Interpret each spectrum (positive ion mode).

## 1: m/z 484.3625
431.3147 <999> C27H43O4+
395.2931 <580> C27H39O2+
95.0855 <343> C7H11+
413.3022 <255>
289.2162 <249>
109.1010 <183> C8H13+
81.0700 <171> C6H9+
121.1010 <163>
145.1009 <156> C11H13+
133.1014 <150> C10H13+
93.0699 <147> C7H9+
105.0696 <146> C8H9+
99.0437 <142> C5H7O2+
147.1157 <135>
119.0851 <124> C9H11+
159.1173 <118> C12H15+
131.0853 <115> C10H11+
149.0957 <99> C10H13O+
-> Ion C27H50NO6+, likely [M+NH4]+ of C27H46O6; structure open. Likely class: Steroids and steroid derivatives. Estimated probability 0.97. RT = 4.9 min

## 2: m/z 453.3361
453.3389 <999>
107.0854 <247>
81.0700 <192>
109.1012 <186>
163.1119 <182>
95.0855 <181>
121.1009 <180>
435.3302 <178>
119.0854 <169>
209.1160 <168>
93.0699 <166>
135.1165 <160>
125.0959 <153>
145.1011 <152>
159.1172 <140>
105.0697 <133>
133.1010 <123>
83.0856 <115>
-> Not annotated. RT = 5.0 min

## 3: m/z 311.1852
209.1170 <999> C12H17O3+
237.1120 <734> C13H17O4+
255.1225 <134> C13H19O5+
57.0703 <132> C4H9+
293.2107 <119>
153.0544 <98> C8H9O3+
163.1115 <76> C11H15O+
275.2002 <69>
111.0439 <65> C6H7O2+
81.0700 <64> C6H9+
83.0856 <57> C6H11+
293.1745 <55> C17H25O4+
311.1842 <50> C17H27O5+ precursor
107.0855 <50> C8H11+
191.1067 <49> C12H15O2+
125.0960 <48> C8H13O+
95.0855 <47> C7H11+
67.0545 <45> C5H7+
-> The ion is C17H27O5+. Estimated probability 0.99. RT = 5.2 min

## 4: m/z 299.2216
99.0804 <999> C6H11O+
71.0858 <816> C5H11+
109.1011 <367> C8H13+
95.0855 <365> C7H11+
81.0700 <305> C6H9+
299.2253 <256>
97.1012 <221> C7H13+
83.0856 <207> C6H11+
189.1637 <204>
123.1167 <200> C9H15+
243.1955 <192> C14H27O3+
67.0546 <149> C5H7+
69.0702 <149> C5H9+
133.1011 <144> C10H13+
93.0698 <128> C7H9+
57.0339 <113> C3H5O+
119.0855 <113> C9H11+
107.0855 <101> C8H11+
-> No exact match. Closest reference: MG 12:0 ([M+H-H2O]+ 257.2111), shifted by +42.0106 (+C2H2O). (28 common, 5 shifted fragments) Ion formula C17H31O4+. The scaffold is a hypothesis. RT = 5.3 min

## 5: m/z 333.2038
333.2035 <999> C18H30NaO4+ precursor
105.0334 <439> C7H5O+
149.0597 <269> C9H9O2+
197.0122 <87>
95.0491 <40> C6H7O+
267.0535 <38>
95.0853 <35> C7H11+
215.0220 <34>
107.0853 <30> C8H11+
81.0699 <30> C6H9+
55.0547 <28> C4H7+
93.0699 <26> C7H9+
147.1169 <24> C11H15+
179.0017 <24>
105.0697 <23> C8H9+
123.0800 <21> C8H11O+
69.0700 <20> C5H9+
315.2316 <18>
-> The ion is C18H30NaO4+. This ion alone may not settle the call. Estimated probability 0.96. RT = 5.8 min

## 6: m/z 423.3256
423.3233 <999> C29H43O2+ precursor
95.0854 <701> C7H11+
119.0855 <665> C9H11+
109.1011 <602> C8H13+
121.1012 <536>
107.0855 <533> C8H11+
159.1167 <520> C12H15+
81.0699 <519> C6H9+
133.1010 <439> C10H13+
173.1323 <402> C13H17+
147.1164 <399> C11H15+
145.1011 <390> C11H13+
187.1480 <377> C14H19+
189.1631 <377> C14H21+
175.1477 <368> C13H19+
161.1325 <350> C12H17+
105.0698 <346> C8H9+
135.1167 <343> C10H15+
-> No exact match. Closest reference: enoxolone, CC1(C(=O)O)CCC2(C)CCC3(C)C(=CC(=O)C4C5(C)CCC(O)C(C)(C)C5CCC43C)C2C1 ([M+H-H2O]+ 453.3363), shifted by -30.0106 (-CH2O). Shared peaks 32, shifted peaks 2. Ion formula C29H43O2+. Treat the relationship as a lead only. RT = 5.9 min

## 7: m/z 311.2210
293.2112 <999> C18H29O3+
311.2196 <576> C18H31O4+ precursor
95.0855 <510> C7H11+
81.0700 <460> C6H9+
83.0856 <346> C6H11+
69.0701 <317> C5H9+
67.0545 <308> C5H7+
93.0698 <279> C7H9+
97.1012 <267> C7H13+
125.0962 <264> C8H13O+
107.0854 <263> C8H11+
109.1010 <261> C8H13+
275.2000 <235> C18H27O2+
121.1012 <231>
55.0547 <205> C4H7+
135.1168 <202> C10H15+
71.0858 <180>
167.1067 <161>
-> [M+H-H2O]+ of C18H32O5. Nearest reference: FA 18:2;O3; the fit is partial. The places of the oxygens and of any double bond are not determined. (fatty acid). RT = 6.0 min

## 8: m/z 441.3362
441.3383 <999> C29H45O3+ precursor
95.0855 <851> C7H11+
149.1325 <805> C11H17+
203.1794 <674> C15H23+
121.1011 <657>
109.1011 <649> C8H13+
107.0855 <534> C8H11+
177.1637 <481> C13H21+
187.1480 <446> C14H19+
135.1166 <443> C10H15+
189.1635 <438> C14H21+
147.1167 <429> C11H15+
81.0700 <419> C6H9+
163.1482 <406> C12H19+
175.1481 <368> C13H19+
173.1325 <363> C13H17+
133.1011 <338> C10H13+
233.1536 <318> C15H21O2+
-> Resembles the [M+H-2H2O]+ spectrum of Obeticholic acid (CCC1C(O)C2C3CCC(C(C)CCC(=O)O)C3(C)CCC2C2(C)CCC(O)CC12, m/z 385.3101); the precursor differs by +C3H4O. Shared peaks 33, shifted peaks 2. That gives C29H45O3+. The link is tentative. RT = 6.0 min

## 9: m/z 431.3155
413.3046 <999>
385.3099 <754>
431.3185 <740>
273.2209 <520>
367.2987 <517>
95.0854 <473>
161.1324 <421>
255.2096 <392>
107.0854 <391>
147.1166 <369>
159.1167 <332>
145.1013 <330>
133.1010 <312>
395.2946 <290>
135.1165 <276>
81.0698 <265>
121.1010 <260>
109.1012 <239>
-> Not annotated. RT = 6.1 min

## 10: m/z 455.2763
155.0103 <999> C3H8O5P+
98.9841 <451> H4O4P+
314.2768 <276>
173.0208 <148> C3H10O6P+
83.0856 <132> C6H11+
229.0470 <123> C6H14O7P+
69.0701 <101> C5H9+
95.0855 <95> C7H11+
97.1012 <93> C7H13+
57.0704 <88> C4H9+
71.0858 <80> C5H11+
62.0604 <75>
81.0700 <68> C6H9+
57.0340 <63> C3H5O+
109.1011 <57> C8H13+
121.1011 <46>
313.2734 <43> C19H37O3+
85.1011 <42> C6H13+
-> Ion C21H44O8P+, likely [M+H]+ of C21H43O8P; structure open. Likely class: Glycerophospholipids. Estimated probability 0.94. RT = 6.2 min

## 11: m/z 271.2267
95.0855 <999> C7H11+
81.0700 <760> C6H9+
69.0702 <753> C5H9+
217.1952 <736> C16H25+
133.1010 <647> C10H13+
109.1011 <608> C8H13+
83.0856 <559> C6H11+
97.1012 <509> C7H13+
119.0855 <414> C9H11+
93.0698 <386> C7H9+
147.1166 <370> C11H15+
161.1321 <359>
107.0854 <356> C8H11+
55.0548 <349> C4H7+
135.1167 <339> C10H15+
67.0545 <311> C5H7+
121.1009 <308>
123.1165 <278> C9H15+
-> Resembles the [M+H]+ spectrum of Nephrosteranic acid (CCCCCCCCCCCC1OC(=O)C(C)C1C(=O)O, m/z 299.2217); the precursor differs by -CO. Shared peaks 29, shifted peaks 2. That gives C16H30O3 ([M+H]+). Treat the relationship as a lead only. RT = 6.3 min

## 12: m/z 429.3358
429.3351 <999> C28H45O3+ precursor
203.1428 <555> C14H19O+
137.0959 <148> C9H13O+
109.1011 <115> C8H13+
95.0854 <114> C7H11+
205.1585 <112> C14H21O+
119.0853 <91> C9H11+
175.1479 <84> C13H19+
121.1010 <77>
187.1479 <76> C14H19+
411.3253 <74>
107.0854 <73> C8H11+
105.0698 <64> C8H9+
133.1010 <57> C10H13+
191.1427 <56> C13H19O+
201.1635 <55> C15H21+
163.1478 <54> C12H19+
147.1167 <52> C11H15+
-> Level 3: related to the [M+H-H2O]+ ion of Lithocholic acid, CC(CCC(=O)O)C1CCC2C3CCC4CC(O)CCC4(C)C3CCC12C, with +C4H6O (+70.0419 Da). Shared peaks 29, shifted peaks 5. That gives C28H45O3+. The scaffold is a hypothesis. RT = 6.3 min

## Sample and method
Source given for the study: environmental samples
Acquired on: Q Exactive
Method: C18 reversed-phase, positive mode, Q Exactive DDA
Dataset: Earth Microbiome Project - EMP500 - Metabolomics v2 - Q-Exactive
